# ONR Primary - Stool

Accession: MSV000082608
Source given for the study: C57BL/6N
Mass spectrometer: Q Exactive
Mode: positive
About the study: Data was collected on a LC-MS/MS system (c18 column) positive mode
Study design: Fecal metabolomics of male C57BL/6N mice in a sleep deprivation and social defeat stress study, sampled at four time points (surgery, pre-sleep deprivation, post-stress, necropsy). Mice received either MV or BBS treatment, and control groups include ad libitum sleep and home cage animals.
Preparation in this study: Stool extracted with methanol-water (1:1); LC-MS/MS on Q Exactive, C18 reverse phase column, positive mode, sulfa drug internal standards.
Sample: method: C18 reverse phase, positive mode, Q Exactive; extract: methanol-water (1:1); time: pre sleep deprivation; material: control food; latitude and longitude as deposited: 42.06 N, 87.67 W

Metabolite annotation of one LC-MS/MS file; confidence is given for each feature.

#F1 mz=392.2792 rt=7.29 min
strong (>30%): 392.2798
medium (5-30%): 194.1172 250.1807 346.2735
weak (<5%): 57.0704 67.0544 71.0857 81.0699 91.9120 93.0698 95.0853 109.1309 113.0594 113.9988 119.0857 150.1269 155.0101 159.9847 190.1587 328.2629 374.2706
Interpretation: Ion formula C23H38NO4+; adduct and structure open. Estimated probability 0.98.
Fragment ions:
  57.0704 C4H9+
  67.0544 C5H7+
  71.0857 C5H11+
  81.0699 C6H9+
  93.0698 C7H9+
  95.0853 C7H11+
  113.0594 C6H9O2+
  119.0857 C9H11+
  150.1269 C10H16N+
  190.1587 C13H20N+
  194.1172 C11H16NO2+
  250.1807 C15H24NO2+
  328.2629 C22H34NO+ loss of CH2O2 + H2O
  346.2735 C22H36NO2+ loss of CH2O2
  392.2798 C23H38NO4+ precursor

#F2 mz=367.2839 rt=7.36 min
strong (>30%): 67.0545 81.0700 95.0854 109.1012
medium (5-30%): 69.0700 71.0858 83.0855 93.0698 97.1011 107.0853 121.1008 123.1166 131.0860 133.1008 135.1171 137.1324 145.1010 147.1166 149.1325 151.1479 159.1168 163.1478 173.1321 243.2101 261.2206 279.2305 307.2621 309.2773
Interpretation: Ion formula C22H39O4+; adduct and structure open. Likely class: Fatty Acyls. Estimated probability 0.99.
Fragment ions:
  67.0545 C5H7+
  69.0700 C5H9+
  71.0858 C5H11+
  81.0700 C6H9+
  83.0855 C6H11+
  93.0698 C7H9+
  95.0854 C7H11+
  97.1011 C7H13+
  107.0853 C8H11+
  109.1012 C8H13+
  121.1008 C9H13+
  123.1166 C9H15+
  131.0860 C10H11+
  133.1008 C10H13+
  135.1171 C10H15+
  137.1324 C10H17+
  145.1010 C11H13+
  147.1166 C11H15+
  149.1325 C11H17+
  151.1479 C11H19+
  159.1168 C12H15+
  163.1478 C12H19+
  173.1321 C13H17+
  261.2206 C18H29O+
  307.2621 C20H35O2+ loss of C2H4O2

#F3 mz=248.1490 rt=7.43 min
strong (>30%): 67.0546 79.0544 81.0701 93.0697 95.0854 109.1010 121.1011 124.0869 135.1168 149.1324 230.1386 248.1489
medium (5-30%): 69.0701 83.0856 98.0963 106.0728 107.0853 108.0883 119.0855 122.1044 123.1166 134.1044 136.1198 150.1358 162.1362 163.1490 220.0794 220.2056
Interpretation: C11H22NO5+; most likely C11H21NO5 as [M+H]+. No structure assigned. Estimated probability 0.77.
Fragment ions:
  67.0546 C5H7+
  69.0701 C5H9+
  79.0544 C6H7+
  81.0701 C6H9+
  83.0856 C6H11+
  93.0697 C7H9+
  95.0854 C7H11+
  98.0963 C6H12N+
  107.0853 C8H11+
  109.1010 C8H13+
  119.0855 C9H11+
  121.1011 C9H13+
  123.1166 C9H15+
  135.1168 C10H15+
  230.1386 C11H20NO4+ loss of H2O
  248.1489 C11H22NO5+ precursor

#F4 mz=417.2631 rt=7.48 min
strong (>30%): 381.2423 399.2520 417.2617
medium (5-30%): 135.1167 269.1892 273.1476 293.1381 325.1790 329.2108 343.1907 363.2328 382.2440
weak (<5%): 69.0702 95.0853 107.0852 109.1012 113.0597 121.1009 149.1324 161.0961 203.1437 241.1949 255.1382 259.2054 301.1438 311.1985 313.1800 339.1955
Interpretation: Ion formula C25H37O5+; adduct and structure open. Estimated probability 0.98.
Fragment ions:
  95.0853 C7H11+
  109.1012 C8H13+
  135.1167 C10H15+
  149.1324 C11H17+
  269.1892 C19H25O+
  273.1476 C17H21O3+
  293.1381 C16H21O5+
  329.2108 C21H29O3+ loss of C4H8O2
  343.1907 C21H27O4+ loss of C4H10O
  363.2328 C25H31O2+ loss of 3 H2O
  381.2423 C25H33O3+ loss of 2 H2O
  399.2520 C25H35O4+ loss of H2O
  417.2617 C25H37O5+ precursor

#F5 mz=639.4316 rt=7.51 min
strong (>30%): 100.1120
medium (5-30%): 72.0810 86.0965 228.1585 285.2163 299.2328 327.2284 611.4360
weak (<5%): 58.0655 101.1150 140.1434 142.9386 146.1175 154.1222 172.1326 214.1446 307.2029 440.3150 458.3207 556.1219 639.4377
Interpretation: C33H59N4O8+; most likely C33H58N4O8 as [M+H]+. No structure assigned. Likely class: Peptidomimetics. Estimated probability 0.99.
Fragment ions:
  72.0810 C4H10N+
  86.0965 C5H12N+
  100.1120 C6H14N+
  172.1326 C9H18NO2+
  228.1585 C12H22NO3+
  285.2163 C15H29N2O3+
  299.2328 C16H31N2O3+
  327.2284 C17H31N2O4+
  611.4360 C32H59N4O7+ loss of CO
  639.4377 C33H59N4O8+ precursor
Possible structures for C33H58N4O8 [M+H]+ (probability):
  Sporidesmolide-I, CC(C)CC1N=C(O)C(C(C)C)N=C(O)C(C(C)C)OC(=O)C(CC(C)C)N(C)C(=O)C(C(C)C)N=C(O)C(C(C)C)OC1=O (0.30)
  CC(C)CC1NC(=O)C(C(C)C)NC(=O)CC(C)COC(=O)C(CC(C)C)N(C)C(=O)C(C(C)C)NC(=O)C(C(C)C)OC1=O (0.15)
  none of these (0.55)

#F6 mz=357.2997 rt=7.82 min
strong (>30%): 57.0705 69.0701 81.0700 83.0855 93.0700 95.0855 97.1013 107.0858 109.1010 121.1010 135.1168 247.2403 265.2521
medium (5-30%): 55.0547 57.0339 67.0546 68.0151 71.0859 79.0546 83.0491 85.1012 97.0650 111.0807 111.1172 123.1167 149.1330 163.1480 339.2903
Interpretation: Lipid MG 18:1 (C21H40O4, [M+H]+); chains and positions are not fixed. Estimated probability 0.97.
Fragment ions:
  55.0547 C4H7+
  57.0339 C3H5O+
  57.0705 C4H9+
  67.0546 C5H7+
  69.0701 C5H9+
  71.0859 C5H11+
  79.0546 C6H7+
  81.0700 C6H9+
  83.0491 C5H7O+
  83.0855 C6H11+
  85.1012 C6H13+
  93.0700 C7H9+
  95.0855 C7H11+
  97.0650 C6H9O+
  97.1013 C7H13+
  107.0858 C8H11+
  109.1010 C8H13+
  111.0807 C7H11O+
  111.1172 C8H15+
  121.1010 C9H13+
  123.1167 C9H15+
  135.1168 C10H15+
  149.1330 C11H17+
  163.1480 C12H19+
  265.2521 C18H33O+ loss of C3H8O3
  339.2903 C21H39O3+ loss of H2O

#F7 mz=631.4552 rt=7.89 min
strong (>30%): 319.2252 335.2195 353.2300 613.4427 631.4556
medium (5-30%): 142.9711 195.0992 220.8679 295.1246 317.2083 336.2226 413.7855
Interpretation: C36H64NaO7+; most likely C36H64O7 as [M+Na]+. No structure assigned. Likely class: Fatty Acyls. Estimated probability 0.95.
Fragment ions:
  195.0992 C9H16NaO3+
  317.2083 C18H30NaO3+
  319.2252 C18H32NaO3+
  335.2195 C18H32NaO4+
  353.2300 C18H34NaO5+
  613.4427 C36H62NaO6+ loss of H2O
  631.4556 C36H64NaO7+ precursor

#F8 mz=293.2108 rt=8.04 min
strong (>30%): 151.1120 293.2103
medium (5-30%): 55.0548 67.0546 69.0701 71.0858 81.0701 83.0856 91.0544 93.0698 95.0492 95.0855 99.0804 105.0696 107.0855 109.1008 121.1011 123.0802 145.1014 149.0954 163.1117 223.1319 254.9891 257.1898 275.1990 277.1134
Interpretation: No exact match. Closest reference: FA 18:4 ([M+H]+ 277.2162), shifted by +15.9949 (+O). That gives C18H28O3 ([M+H]+). Treat the relationship as a lead only.
Fragment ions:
  55.0548 C4H7+
  67.0546 C5H7+
  69.0701 C5H9+
  71.0858 C5H11+
  81.0701 C6H9+
  83.0856 C6H11+
  91.0544 C7H7+
  93.0698 C7H9+
  95.0492 C6H7O+
  95.0855 C7H11+
  99.0804 C6H11O+
  105.0696 C8H9+
  107.0855 C8H11+
  109.1008 C8H13+
  121.1011 C9H13+
  123.0802 C8H11O+
  145.1014 C11H13+
  149.0954 C10H13O+
  151.1120 C10H15O+
  163.1117 C11H15O+
  223.1319 C13H19O3+ loss of C5H10
  293.2103 C18H29O3+ precursor

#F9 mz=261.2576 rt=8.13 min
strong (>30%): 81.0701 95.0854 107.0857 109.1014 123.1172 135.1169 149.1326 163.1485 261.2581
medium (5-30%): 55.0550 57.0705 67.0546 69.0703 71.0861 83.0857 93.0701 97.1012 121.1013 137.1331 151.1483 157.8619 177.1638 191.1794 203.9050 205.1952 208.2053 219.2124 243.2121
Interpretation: Ion formula C19H33+; adduct and structure open. Estimated probability 1.00.
Fragment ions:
  55.0550 C4H7+
  57.0705 C4H9+
  67.0546 C5H7+
  69.0703 C5H9+
  71.0861 C5H11+
  81.0701 C6H9+
  83.0857 C6H11+
  93.0701 C7H9+
  95.0854 C7H11+
  97.1012 C7H13+
  107.0857 C8H11+
  109.1014 C8H13+
  121.1013 C9H13+
  123.1172 C9H15+
  135.1169 C10H15+
  137.1331 C10H17+
  149.1326 C11H17+
  151.1483 C11H19+
  163.1485 C12H19+ loss of C7H14
  177.1638 C13H21+ loss of C6H12
  191.1794 C14H23+ loss of C5H10
  205.1952 C15H25+ loss of C4H8
  261.2581 C19H33+ precursor

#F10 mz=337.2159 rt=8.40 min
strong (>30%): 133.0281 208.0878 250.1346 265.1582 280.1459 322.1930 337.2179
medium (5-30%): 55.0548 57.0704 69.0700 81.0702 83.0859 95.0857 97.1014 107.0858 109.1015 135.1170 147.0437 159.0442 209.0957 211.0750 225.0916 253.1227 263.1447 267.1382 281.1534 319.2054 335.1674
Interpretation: Ion formula C23H29O2+; adduct and structure open. Estimated probability 0.94.
Fragment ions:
  55.0548 C4H7+
  57.0704 C4H9+
  69.0700 C5H9+
  81.0702 C6H9+
  83.0859 C6H11+
  95.0857 C7H11+
  97.1014 C7H13+
  107.0858 C8H11+
  109.1015 C8H13+
  133.0281 C8H5O2+
  135.1170 C10H15+
  147.0437 C9H7O2+
  159.0442 C10H7O2+
  208.0878 C15H12O+•
  209.0957 C15H13O+
  211.0750 C14H11O2+
  225.0916 C15H13O2+
  250.1346 C18H18O+•
  253.1227 C17H17O2+ loss of C6H12
  265.1582 C19H21O+ loss of C4H8O
  267.1382 C18H19O2+ loss of C5H10
  280.1459 C19H20O2+•
  281.1534 C19H21O2+ loss of C4H8
  319.2054 C23H27O+ loss of H2O
  322.1930 C22H26O2+•
  337.2179 C23H29O2+ precursor

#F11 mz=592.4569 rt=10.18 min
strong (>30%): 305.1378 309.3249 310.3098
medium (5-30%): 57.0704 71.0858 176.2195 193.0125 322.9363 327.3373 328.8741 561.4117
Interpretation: Ion formula C35H62NO6+; adduct and structure open. Likely class: Benzene and substituted derivatives. Estimated probability 0.96.
Fragment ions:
  57.0704 C4H9+
  71.0858 C5H11+
  193.0125 C9H5O5+
  305.1378 C17H21O5+
  310.3098 C20H40NO+
